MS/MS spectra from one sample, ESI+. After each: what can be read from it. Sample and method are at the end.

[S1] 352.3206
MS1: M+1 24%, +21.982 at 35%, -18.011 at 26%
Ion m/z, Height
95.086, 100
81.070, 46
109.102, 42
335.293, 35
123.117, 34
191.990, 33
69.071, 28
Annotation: Ion formula C22H42NO2+; adduct and structure open. Confidence 1.00. Observed at 2.0 min.
Annotated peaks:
- 123.117 C9H15+
- 109.102 C8H13+
- 95.086 C7H11+
- 81.070 C6H9+
- 69.071 C5H9+

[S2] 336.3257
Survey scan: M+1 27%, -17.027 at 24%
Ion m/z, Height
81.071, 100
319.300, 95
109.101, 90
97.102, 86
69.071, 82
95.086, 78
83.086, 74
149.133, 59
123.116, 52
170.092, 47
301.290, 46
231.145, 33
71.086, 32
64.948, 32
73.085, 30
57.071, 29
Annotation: Ion formula C22H42NO+; adduct and structure open. Confidence 0.96. Observed at 1.8 min.
Annotated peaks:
- 319.300 C22H39O+
- 301.290 C22H37+
- 149.133 C11H17+
- 123.116 C9H15+
- 109.101 C8H13+
- 97.102 C7H13+
- 95.086 C7H11+
- 83.086 C6H11+
- 81.071 C6H9+
- 71.086 C5H11+
- 69.071 C5H9+
- 57.071 C4H9+

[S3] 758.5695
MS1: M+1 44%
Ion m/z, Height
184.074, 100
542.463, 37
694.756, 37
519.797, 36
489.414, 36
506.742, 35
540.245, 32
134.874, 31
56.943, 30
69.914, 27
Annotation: PC 34:2, C42H80NO8P, [M+H]+; phosphatidylcholine by its class-specific fragments. Observed at 3.0 min.
Annotated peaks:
- 184.074 C5H15NO4P+

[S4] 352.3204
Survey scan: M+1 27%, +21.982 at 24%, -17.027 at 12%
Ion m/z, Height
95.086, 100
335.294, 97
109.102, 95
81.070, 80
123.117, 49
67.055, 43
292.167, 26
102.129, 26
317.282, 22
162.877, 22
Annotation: Ion formula C22H42NO2+; adduct and structure open. Confidence 1.00. Observed at 1.6 min.
Annotated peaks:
- 335.294 C22H39O2+
- 123.117 C9H15+
- 109.102 C8H13+
- 95.086 C7H11+
- 81.070 C6H9+
- 67.055 C5H7+

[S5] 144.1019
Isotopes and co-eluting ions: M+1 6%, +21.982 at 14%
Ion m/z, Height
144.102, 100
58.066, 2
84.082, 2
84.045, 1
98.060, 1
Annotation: Ion formula C7H14NO2+; adduct and structure open. Confidence 0.99. Observed at 0.2 min.
Annotated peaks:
- 144.102 C7H14NO2+ (precursor)
- 98.060 C5H8NO+
- 84.082 C5H10N+
- 84.045 C4H6NO+
- 58.066 C3H8N+

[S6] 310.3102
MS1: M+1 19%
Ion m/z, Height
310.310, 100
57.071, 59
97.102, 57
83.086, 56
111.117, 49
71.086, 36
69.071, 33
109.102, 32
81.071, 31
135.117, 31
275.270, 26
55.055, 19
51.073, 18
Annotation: Ion formula C20H40NO+; adduct and structure open. Confidence 1.00. Observed at 2.1 min.
Annotated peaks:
- 310.310 C20H40NO+ (precursor)
- 135.117 C10H15+
- 111.117 C8H15+
- 109.102 C8H13+
- 97.102 C7H13+
- 83.086 C6H11+
- 81.071 C6H9+
- 71.086 C5H11+
- 69.071 C5H9+
- 57.071 C4H9+
- 55.055 C4H7+

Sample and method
Sample origin: Homo sapiens
Acquired on: Thermo Scientific Q Exactive Orbitrap
Study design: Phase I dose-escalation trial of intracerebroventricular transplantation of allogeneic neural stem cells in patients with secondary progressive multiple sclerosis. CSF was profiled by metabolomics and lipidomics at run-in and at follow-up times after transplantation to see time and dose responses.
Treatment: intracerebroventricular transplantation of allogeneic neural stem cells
Time: run-in start (before transplantation)
Method: lipidomics positive mode
Material: cerebrospinal fluid
Clinical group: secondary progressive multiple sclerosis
Study: Intracerebroventricular Transplantation of Foetal Allogeneic Neural Stem Cells in Patients with Secondary Progressive Multiple Sclerosis (hNSC-SPMS): a phase I dose-escalation clinical trial - Metabolomics Analysis of Human CSF
